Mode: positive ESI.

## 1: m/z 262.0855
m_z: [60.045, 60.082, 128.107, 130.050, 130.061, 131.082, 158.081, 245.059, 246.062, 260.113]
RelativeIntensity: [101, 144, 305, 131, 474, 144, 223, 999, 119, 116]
ion: ["C2H6NO+", "C3H10N+", "C7H14NO+ (C2H2N2O3S lost)", "C5H8NO3+ (C4H8N2OS lost)", "C4H8N3O2+ (C5H8O2S lost)", "C5H11N2O2+ (C4H5NO2S lost)", "C7H12NO3+ (C2H4N2OS lost)", "C9H13N2O4S+ (NH3 lost)", null, null]
Assignment: Tentative composition C9H16N3O4S+. Retention 331 s.

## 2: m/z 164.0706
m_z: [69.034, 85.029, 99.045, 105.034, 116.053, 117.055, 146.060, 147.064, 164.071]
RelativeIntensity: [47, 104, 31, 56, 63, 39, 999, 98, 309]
ion: ["C4H5O+ (C5H5NO lost)", "C4H5O2+ (C5H5N lost)", null, "C7H5O+ (C2H5NO lost)", null, null, "C9H8NO+ (H2O lost)", null, "precursor"]
Assignment: Likely formula C9H9NO2 ([M+H]+, ion C9H10NO2+). Retention 336 s.

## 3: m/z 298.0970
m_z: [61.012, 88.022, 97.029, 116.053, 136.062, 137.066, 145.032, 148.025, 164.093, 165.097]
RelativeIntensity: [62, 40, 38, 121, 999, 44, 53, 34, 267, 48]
ion: ["C2H5S+", null, "C5H5O2+", null, "C5H6N5+ (C6H10O3S lost)", null, "C6H9O2S+ (C5H7N5O lost)", null, null, null]
Assignment: [M+H]+ of C11H15N5O3S. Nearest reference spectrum 5'-methylthioadenosine, n1cn(C2OC(CSC)C(O)C2O)c2ncnc(N)c12; the fit is partial, so an isomer is as likely. Retention 344 s.

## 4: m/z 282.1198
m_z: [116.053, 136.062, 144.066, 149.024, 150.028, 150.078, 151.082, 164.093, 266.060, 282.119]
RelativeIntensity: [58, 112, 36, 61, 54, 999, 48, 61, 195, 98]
ion: [null, "C5H6N5+ (C6H10O4 lost)", null, "C8H5O3+ (C3H11N5O lost)", null, "C6H8N5+ (C5H8O4 lost)", null, "C7H10N5+ (C4H6O4 lost)", null, "precursor"]
Assignment: Ion formula C11H16N5O4+; adduct and structure open. Retention 346 s.

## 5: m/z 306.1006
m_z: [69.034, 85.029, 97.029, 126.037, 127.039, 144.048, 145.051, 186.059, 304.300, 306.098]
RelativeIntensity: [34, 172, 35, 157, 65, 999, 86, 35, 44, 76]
ion: [null, "C4H5O2+", null, "C6H8NS+ (C6H12O6 lost)", null, "C6H10NOS+ (C6H10O5 lost)", null, null, null, "precursor"]
Assignment: Likely formula C12H19NO6S ([M+H]+, ion C12H20NO6S+). Retention 347 s.
Structure candidates for C12H19NO6S [M+H]+, most likely first: Cc1ncsc1CCOC1OC(CO)C(O)C(O)C1O (in silico) (21%) | Cc1csc(CCOC2OC(CO)C(O)C(O)C2O)n1 (3%) | none of these (76%)

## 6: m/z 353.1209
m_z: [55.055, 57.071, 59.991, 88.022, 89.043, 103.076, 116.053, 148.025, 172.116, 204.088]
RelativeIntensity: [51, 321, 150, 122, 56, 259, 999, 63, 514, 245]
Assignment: No annotation. Retention 348 s.

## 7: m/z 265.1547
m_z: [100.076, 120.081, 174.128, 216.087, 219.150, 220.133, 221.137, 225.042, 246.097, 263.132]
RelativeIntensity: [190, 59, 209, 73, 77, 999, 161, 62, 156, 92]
ion: ["C5H10NO+ (C9H11NO2 lost)", "C8H10N+ (C6H11NO3 lost)", "C12H16N+ (C2H5NO3 lost)", null, "C13H19N2O+ (CH2O2 lost)", "C13H18NO2+ (CH3NO lost)", null, null, null, null]
Assignment: Likely formula C14H20N2O3 ([M+H]+, ion C14H21N2O3+). Likely class: Carboxylic acids and derivatives. Retention 350 s.

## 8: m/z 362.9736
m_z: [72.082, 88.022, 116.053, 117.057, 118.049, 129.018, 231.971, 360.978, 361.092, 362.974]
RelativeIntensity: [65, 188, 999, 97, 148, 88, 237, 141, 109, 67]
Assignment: No confident match or formula. Retention 356 s.

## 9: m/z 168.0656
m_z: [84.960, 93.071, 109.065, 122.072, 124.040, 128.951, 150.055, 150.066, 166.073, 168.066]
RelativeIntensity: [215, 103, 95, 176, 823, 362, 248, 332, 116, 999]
ion: [null, "C7H9+ (CHNO3 lost)", "C7H9O+ (CHNO2 lost)", null, "C6H6NO2+ (C2H4O lost)", null, "C8H8NO2+ (H2O lost)", null, null, "precursor"]
Assignment: Ion formula C8H10NO3+; adduct and structure open. Retention 356 s.

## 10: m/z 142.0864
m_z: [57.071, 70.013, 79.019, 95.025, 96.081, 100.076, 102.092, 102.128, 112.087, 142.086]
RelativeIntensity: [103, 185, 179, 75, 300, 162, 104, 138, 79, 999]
ion: ["C4H9+ (C3H3NO2 lost)", null, "C5H3O+ (C2H9NO lost)", null, "C6H10N+ (CH2O2 lost)", "C5H10NO+ (C2H2O lost)", null, null, null, "precursor"]
Assignment: Ion formula C7H12NO2+; adduct and structure open. Retention 357 s.

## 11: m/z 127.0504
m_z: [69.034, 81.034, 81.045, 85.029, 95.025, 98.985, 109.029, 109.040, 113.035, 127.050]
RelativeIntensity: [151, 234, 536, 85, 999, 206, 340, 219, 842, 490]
ion: ["C4H5O+ (CH2N2O lost)", null, "C4H5N2+ (CH2O2 lost)", "C4H5O2+ (CH2N2 lost)", "C4H3N2O+ (CH4O lost)", null, null, "C5H5N2O+ (H2O lost)", "C4H5N2O2+ (CH2 lost)", "precursor"]
Assignment: Likely formula C5H6N2O2 ([M+H]+, ion C5H7N2O2+). Retention 357 s.

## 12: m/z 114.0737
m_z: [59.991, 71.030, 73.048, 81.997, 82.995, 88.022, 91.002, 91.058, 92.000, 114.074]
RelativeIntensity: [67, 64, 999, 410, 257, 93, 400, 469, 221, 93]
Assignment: No annotation. Retention 359 s.

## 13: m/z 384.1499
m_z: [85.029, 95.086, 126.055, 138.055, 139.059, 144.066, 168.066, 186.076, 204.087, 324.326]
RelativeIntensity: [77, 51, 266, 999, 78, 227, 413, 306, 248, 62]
ion: ["C4H5O2+", "C7H11+", "C6H8NO2+", "C7H8NO2+", null, "C6H10NO3+", "C8H10NO3+", "C8H12NO4+ (C6H14O7 lost)", "C8H14NO5+ (C6H12O6 lost)", null]
Assignment: Gal.beta.1-4GlcNAc, CC(=O)NC1C(O)OC(CO)C(OC2OC(CO)C(O)C(O)C2O)C1O or a close isomer (C14H25NO11, [M+H]+). Retention 379 s.
Structure candidates for C14H25NO11 [M+H]+, most likely first: Gal.beta.1-4GlcNAc, CC(=O)NC1C(O)OC(CO)C(OC2OC(CO)C(O)C(O)C2O)C1O (13%) | Glycan Lacto-N-biose, CC(=O)NC1C(O)OC(CO)C(O)C1OC1OC(CO)C(O)C(O)C1O (13%) | beta-Galp-(1->6)-GlcNAcp, CC(=O)NC1C(O)OC(COC2OC(CO)C(O)C(O)C2O)C(O)C1O (7%) | beta-GalpNAc-(1->2)-Galp, CC(=O)NC1C(OC2C(O)OC(CO)C(O)C2O)OC(CO)C(O)C1O (3%) | none of these (64%)

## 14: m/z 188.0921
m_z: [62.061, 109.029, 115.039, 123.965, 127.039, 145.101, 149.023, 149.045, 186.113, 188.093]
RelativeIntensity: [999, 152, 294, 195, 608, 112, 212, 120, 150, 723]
ion: ["C2H8NO+ (C6H6O3 lost)", "C6H5O2+ (C2H9NO2 lost)", "C5H7O3+ (C3H7NO lost)", null, "C6H7O3+ (C2H7NO lost)", null, null, null, null, "precursor"]
Assignment: Ion formula C8H14NO4+; adduct and structure open. May be an in-source fragment. Retention 381 s.

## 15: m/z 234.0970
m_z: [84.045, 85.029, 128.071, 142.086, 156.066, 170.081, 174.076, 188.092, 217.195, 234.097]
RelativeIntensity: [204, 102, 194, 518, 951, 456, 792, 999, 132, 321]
ion: ["C4H6NO+ (C5H10O5 lost)", "C4H5O2+ (C5H11NO4 lost)", "C6H10NO2+ (C3H6O4 lost)", "C7H12NO2+ (C2H4O4 lost)", "C7H10NO3+ (C2H6O3 lost)", "C8H12NO3+ (CH2O2 + H2O lost)", "C7H12NO4+ (C2H4O2 lost)", "C8H14NO4+ (CH2O2 lost)", null, "precursor"]
Assignment: Likely formula C9H15NO6 ([M+H]+, ion C9H16NO6+). Retention 383 s.
Structure candidates for C9H15NO6 [M+H]+, most likely first: COC(=O)C(C)NC(CCC(=O)O)C(=O)O (in silico) (19%) | none of these (81%)

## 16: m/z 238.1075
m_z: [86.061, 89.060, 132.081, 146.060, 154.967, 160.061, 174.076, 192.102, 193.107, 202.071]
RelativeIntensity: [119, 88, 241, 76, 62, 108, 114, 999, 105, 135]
ion: ["C4H8NO+ (C8H8O3 lost)", "C4H9O2+ (C8H7NO2 lost)", "C9H10N+ (C3H6O4 lost)", "C9H8NO+ (C3H8O3 lost)", null, "C6H10NO4+ (C6H6 lost)", "C7H12NO4+ (C5H4 lost)", "C11H14NO2+ (CH2O2 lost)", null, null]
Assignment: Likely formula C12H15NO4 ([M+H]+, ion C12H16NO4+). Retention 386 s.

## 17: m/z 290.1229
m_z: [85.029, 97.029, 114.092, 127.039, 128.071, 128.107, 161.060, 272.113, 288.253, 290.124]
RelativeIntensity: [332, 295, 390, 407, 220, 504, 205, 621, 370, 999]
ion: ["C4H5O2+", "C5H5O2+ (C7H15NO5 lost)", "C6H12NO+ (C6H8O6 lost)", "C6H7O3+ (C6H13NO4 lost)", "C6H10NO2+ (C6H10O5 lost)", "C7H14NO+ (C5H6O6 lost)", "C10H9O2+ (C2H11NO5 lost)", "C12H18NO6+ (H2O lost)", null, "precursor"]
Assignment: Likely formula C12H19NO7 ([M+H]+, ion C12H20NO7+). Retention 389 s.

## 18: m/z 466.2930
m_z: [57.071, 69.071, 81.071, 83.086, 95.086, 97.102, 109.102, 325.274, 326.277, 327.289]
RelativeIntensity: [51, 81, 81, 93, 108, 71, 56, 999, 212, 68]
ion: ["C4H9+", "C5H9+", "C6H9+", "C6H11+", "C7H11+", "C7H13+", "C8H13+", "C20H37O3+ (C2H8NO4P lost)", null, null]
Assignment: Fragments are those of a lysophosphatidylethanolamine. Mass fits LPE 17:1, C22H44NO7P, as [M+H]+. Retention 391 s.

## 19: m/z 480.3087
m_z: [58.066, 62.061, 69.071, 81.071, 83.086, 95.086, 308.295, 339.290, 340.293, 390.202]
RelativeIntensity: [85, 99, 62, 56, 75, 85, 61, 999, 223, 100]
ion: ["C3H8N+", "C2H8NO+", "C5H9+", "C6H9+", "C6H11+", "C7H11+", "C20H38NO+ (C3H9O6P lost)", "C21H39O3+ (C2H8NO4P lost)", null, null]
Assignment: LPE 18:1, C23H46NO7P, [M+H]+; lysophosphatidylethanolamine by its class-specific fragments. Retention 393 s.

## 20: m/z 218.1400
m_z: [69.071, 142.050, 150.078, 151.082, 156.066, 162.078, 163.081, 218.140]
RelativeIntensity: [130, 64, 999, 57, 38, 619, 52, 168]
ion: ["C5H9+ (C6H7N5 lost)", null, "C6H8N5+ (C5H8 lost)", null, null, "C7H8N5+ (C4H8 lost)", null, "precursor"]
Assignment: Likely formula C11H15N5 ([M+H]+, ion C11H16N5+). Retention 402 s.
Structure candidates for C11H15N5 [M+H]+, most likely first: 9-methyl-N-(3-methylbut-2-enyl)purin-6-amine, CC(C)=CCNc1ncnc2c1ncn2C (38%) | CC(C)=CCNc1ncnc2c1cnn2C (17%) | N-methyl-N-(3-methylbut-2-enyl)-7H-purin-6-amine, CC(C)=CCN(C)c1ncnc2nc[nH]c12 (4%) | 7-methyl-N-(3-methylbut-2-enyl)purin-6-amine, CC(C)=CCNc1ncnc2ncn(C)c12 (3%) | none of these (38%)

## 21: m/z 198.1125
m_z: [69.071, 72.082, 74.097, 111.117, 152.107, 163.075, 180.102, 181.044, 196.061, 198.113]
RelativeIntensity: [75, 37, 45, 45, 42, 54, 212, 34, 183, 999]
ion: ["C5H9+ (C5H7NO3 lost)", "C4H10N+ (C6H6O3 lost)", "C4H12N+ (C6H4O3 lost)", "C8H15+ (C2HNO3 lost)", "C9H14NO+ (CH2O2 lost)", "C10H11O2+ (H2O + NH3 lost)", "C10H14NO2+ (H2O lost)", null, null, "precursor"]
Assignment: Ion formula C10H16NO3+; adduct and structure open. Retention 402 s.
Structure candidates for C10H15NO3 [M+H]+, most likely first: Desglymidodrine, COc1ccc(OC)c(C(O)CN)c1 (23%) | Ethylnorepinephrine, CCC(N)C(O)c1ccc(O)c(O)c1 (11%) | none of these (66%)

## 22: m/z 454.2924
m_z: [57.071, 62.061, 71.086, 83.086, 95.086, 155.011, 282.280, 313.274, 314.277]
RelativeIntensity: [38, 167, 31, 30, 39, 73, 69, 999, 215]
ion: [null, "C2H8NO+", null, null, null, "C3H8O5P+", "C18H36NO+ (C3H9O6P lost)", "C19H37O3+ (C2H8NO4P lost)", null]
Assignment: LPE 16:0, C21H44NO7P, [M+H]+; lysophosphatidylethanolamine by its class-specific fragments. Retention 403 s.

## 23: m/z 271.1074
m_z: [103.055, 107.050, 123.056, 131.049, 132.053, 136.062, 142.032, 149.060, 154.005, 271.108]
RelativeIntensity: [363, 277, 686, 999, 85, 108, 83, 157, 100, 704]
ion: ["C8H7+ (C7H8N2O3 lost)", "C7H7O+ (C8H8N2O2 lost)", "C6H7N2O+ (C9H8O2 lost)", "C9H7O+ (C6H8N2O2 lost)", null, null, null, "C9H9O2+ (C6H6N2O lost)", null, "precursor"]
Assignment: Ion formula C15H15N2O3+; adduct and structure open. May be an in-source fragment. Retention 405 s.

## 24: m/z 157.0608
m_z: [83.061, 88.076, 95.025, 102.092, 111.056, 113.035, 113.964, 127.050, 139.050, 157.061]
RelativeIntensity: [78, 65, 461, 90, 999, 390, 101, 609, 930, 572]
ion: ["C4H7N2+ (C2H2O3 lost)", null, "C4H3N2O+ (C2H6O2 lost)", null, "C5H7N2O+ (CH2O2 lost)", "C4H5N2O2+ (C2H4O lost)", null, "C5H7N2O2+ (CH2O lost)", "C6H7N2O2+ (H2O lost)", "precursor"]
Assignment: Likely formula C6H8N2O3 ([M+H]+, ion C6H9N2O3+). Retention 407 s.
Structure candidates for C6H8N2O3 [M+H]+, most likely first: O=C(c1c[nH]cn1)C(O)CO (in silico) (21%) | O=C(O)C(O)Cc1c[nH]cn1 (6%) | none of these (73%)

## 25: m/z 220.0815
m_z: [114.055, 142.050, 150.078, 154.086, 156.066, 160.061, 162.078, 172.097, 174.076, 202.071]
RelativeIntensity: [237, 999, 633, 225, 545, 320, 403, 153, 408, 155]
ion: ["C5H8NO2+ (C3H6O4 lost)", "C6H8NO3+ (C2H6O3 lost)", null, null, "C7H10NO3+ (CH2O2 + H2O lost)", "C6H10NO4+ (C2H4O2 lost)", "C6H12NO4+ (C2H2O2 lost)", null, "C7H12NO4+ (CH2O2 lost)", "C8H12NO5+ (H2O lost)"]
Assignment: Likely formula C8H13NO6 ([M+H]+, ion C8H14NO6+). Retention 410 s.
Structure candidates for C8H13NO6 [M+H]+, most likely first: 2-[(2-methoxyacetyl)amino]pentanedioic acid, COCC(=O)NC(CCC(=O)O)C(=O)O (15%) | COC(=O)CNC(CCC(=O)O)C(=O)O (in silico) (3%) | none of these (82%)

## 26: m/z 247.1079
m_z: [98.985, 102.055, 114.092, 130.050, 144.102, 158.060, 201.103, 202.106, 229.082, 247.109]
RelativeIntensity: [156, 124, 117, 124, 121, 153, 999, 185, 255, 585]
ion: [null, "C4H8NO2+ (C9H7NO lost)", null, "C5H8NO3+ (C8H7N lost)", null, "C10H8NO+ (C3H7NO2 lost)", "C12H13N2O+ (CH2O2 lost)", null, null, "precursor"]
Assignment: Ion C13H15N2O3+; neutral C13H14N2O3, RDBE 8; structure open. Retention 412 s.

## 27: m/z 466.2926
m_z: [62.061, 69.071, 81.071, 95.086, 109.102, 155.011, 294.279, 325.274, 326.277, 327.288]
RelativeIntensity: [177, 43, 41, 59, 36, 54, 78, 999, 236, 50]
ion: ["C2H8NO+", "C5H9+", "C6H9+", "C7H11+", null, "C3H8O5P+", "C19H36NO+ (C3H9O6P lost)", "C20H37O3+ (C2H8NO4P lost)", null, null]
Assignment: Fragments are those of a lysophosphatidylethanolamine. Mass fits LPE 17:1, C22H44NO7P, as [M+H]+. Retention 413 s.

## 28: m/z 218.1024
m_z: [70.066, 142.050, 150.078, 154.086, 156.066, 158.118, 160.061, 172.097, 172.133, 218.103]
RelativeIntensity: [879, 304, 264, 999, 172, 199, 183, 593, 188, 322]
ion: ["C4H8N+ (C5H8O5 lost)", "C6H8NO3+ (C3H8O2 lost)", null, "C8H12NO2+ (CH2O2 + H2O lost)", "C7H10NO3+ (C2H6O2 lost)", null, "C6H10NO4+ (C3H6O lost)", "C8H14NO3+ (CH2O2 lost)", null, "precursor"]
Assignment: Likely formula C9H15NO5 ([M+H]+, ion C9H16NO5+). Likely class: Carboxylic acids and derivatives. Retention 416 s.

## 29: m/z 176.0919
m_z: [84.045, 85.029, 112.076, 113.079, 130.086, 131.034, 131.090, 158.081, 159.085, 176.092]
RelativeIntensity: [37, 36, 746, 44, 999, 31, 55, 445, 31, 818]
ion: ["C4H6NO+ (C3H8O3 lost)", "C4H5O2+ (C3H9NO2 lost)", "C6H10NO+ (CH2O2 + H2O lost)", null, "C6H12NO2+ (CH2O2 lost)", "C5H7O4+ (C2H7N lost)", null, "C7H12NO3+ (H2O lost)", null, "precursor"]
Assignment: C7H13NO4, [M+H]+, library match (level 2). SMILES CCNC(CCC(=O)O)C(=O)O. Retention 418 s.

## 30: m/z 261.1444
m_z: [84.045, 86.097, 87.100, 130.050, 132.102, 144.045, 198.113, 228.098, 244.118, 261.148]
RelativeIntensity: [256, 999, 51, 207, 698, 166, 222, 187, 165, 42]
ion: ["C4H6NO+ (C7H15NO4 lost)", "C5H12N+ (C6H9NO5 lost)", null, "C5H8NO3+ (C6H13NO2 lost)", "C6H14NO2+ (C5H7NO3 lost)", null, "C10H16NO3+ (CH5NO2 lost)", null, "C11H18NO5+ (NH3 lost)", "precursor"]
Assignment: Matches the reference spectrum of gamma-Glutamylleucine. Formula C11H20N2O5, ion [M+H]+, structure CC(C)CC(NC(=O)CCC(N)C(=O)O)C(=O)O. A positional isomer or stereoisomer could give the same spectrum. Retention 419 s.

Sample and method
Source: Streptomyces nojiriensis
Instrument: Q Exactive HF
Preparation in this study: Culture extract analysed by LC-MS/MS on a Q Exactive HF; HPLC with UV detection at 310 and 420 nm; molecular networking on GNPS.
Genome: CP071139
Material: culture extract
Strain: JCM 3382
Genotype: wild type
Dataset: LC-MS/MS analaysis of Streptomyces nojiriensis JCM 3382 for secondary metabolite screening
Tags: Streptomyces nojiriensis JCM 3382, antibiotics, nojirimycin, biosynthetic gene cluster, secondary metabolism, comparative genomics
